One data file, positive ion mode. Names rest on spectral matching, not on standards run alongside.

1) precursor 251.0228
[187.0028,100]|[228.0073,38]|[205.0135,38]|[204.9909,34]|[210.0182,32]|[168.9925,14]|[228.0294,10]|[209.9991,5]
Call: Unassigned. Elutes at 20 s.

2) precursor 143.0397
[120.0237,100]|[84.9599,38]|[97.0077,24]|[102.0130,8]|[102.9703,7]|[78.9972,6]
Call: Not annotated. Elutes at 71 s.

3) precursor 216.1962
[216.1962,100] "C12H26NO2+ (precursor)"|[116.1072,58] "C6H14NO+"|[76.0761,35] "C3H10NO+"|[157.0263,20]|[151.9380,13]|[133.9272,3]|[193.9480,3]
Call: Likely formula C12H25NO2 ([M+H]+, ion C12H26NO2+). Elutes at 30 s.
Candidates for C12H25NO2 [M+H]+, with the chance of each: 1-(2-hydroxypropyl)-2,2,6,6-tetramethylpiperidin-4-ol, CC(O)CN1C(C)(C)CC(O)CC1(C)C, p=46%; 1-(2-methoxyethyl)-2,2,6,6-tetramethylpiperidin-4-ol, COCCN1C(C)(C)CC(O)CC1(C)C, p=4%; 1-(3-hydroxypropyl)-2,2,6,6-tetramethylpiperidin-4-ol, CC1(C)CC(O)CC(C)(C)N1CCCO (in silico), p=4%; 2,2,6,6-tetramethyl-1-propan-2-yloxypiperidin-4-ol, CC(C)ON1C(C)(C)CC(O)CC1(C)C, p=3%; something else, p=43%

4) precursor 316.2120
[102.0915,100] "C5H12NO+"|[316.2120,39] "C16H30NO5+ (precursor)"|[123.1169,21] "C9H15+"|[62.0605,6] "C2H8NO+"|[81.0701,6] "C6H9+"|[115.0391,4] "C5H7O3+"
Call: Likely formula C16H29NO5 ([M+H]+, ion C16H30NO5+). Likely class: Fatty Acyls. Elutes at 127 s.
Candidates for C16H29NO5 [M+H]+, with the chance of each: COC(=O)CCC(=O)OCCN1C(C)(C)CC(O)CC1(C)C, p=11%; CC1(C)CC(OC(=O)CCCC(=O)O)CC(C)(C)N1CCO (in silico), p=3%; COC(=O)CCC(=O)OC1CC(C)(C)N(CCO)C(C)(C)C1 (in silico), p=3%; something else, p=83%

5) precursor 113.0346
[113.0346,100] "C4H5N2O2+ (precursor)"|[70.0291,37] "C3H4NO+"|[96.0080,23] "C4H2NO2+"|[72.9374,14]|[95.0240,7] "C4H3N2O+"|[95.0604,5]|[90.9477,4]|[86.0714,2]
Call: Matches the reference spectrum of Uracil. Formula C4H4N2O2, ion [M+H]+, structure c1cc(=O)[nH]c(=O)[nH]1. Elutes at 20 s.

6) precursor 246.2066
[246.2066,100] "C13H28NO3+ (precursor)"|[146.1176,38] "C7H16NO2+"|[106.0863,26] "C4H12NO2+"|[102.0918,8] "C5H12NO+"|[169.9690,7]|[174.8924,6]|[73.9647,6]|[67.9573,5]|[50.9900,4]
Call: Likely formula C13H27NO3 ([M+H]+, ion C13H28NO3+). Elutes at 26 s.
Candidates, with the chance of each: CC1(C)CC(O)CC(C)(C)N1CCOCCO as [M+H]+ (in silico), p=16%; CC1(C)CC(O)CC(C)(C)N1C(C)(O)CCO as [M+H]+, p=4%; CC(C)(O)CON1C(C)(C)CC(O)CC1(C)C as [M+H]+, p=4%; CC1(C)CC(O)CC(C)(C)[N+]1(CCO)CCO as [M]+, p=3%; something else, p=73%

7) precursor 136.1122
[91.0543,100] "C7H7+"|[136.1123,16] "C9H14N+ (precursor)"|[92.0578,5]
Call: Ion formula C9H14N+; adduct and structure open. Likely class: Benzene and substituted derivatives. Elutes at 36 s.

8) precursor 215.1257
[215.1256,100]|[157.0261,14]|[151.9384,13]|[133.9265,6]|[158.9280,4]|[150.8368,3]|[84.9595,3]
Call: Unknown. Elutes at 131 s.

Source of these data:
Acquired on: Q Exactive
Method: C18 reversed-phase UHPLC, Q Exactive, LC-MS/MS
Run type: standard
Material: Sigma chemical standard mixture
Data set: ONR - Primary - Standards
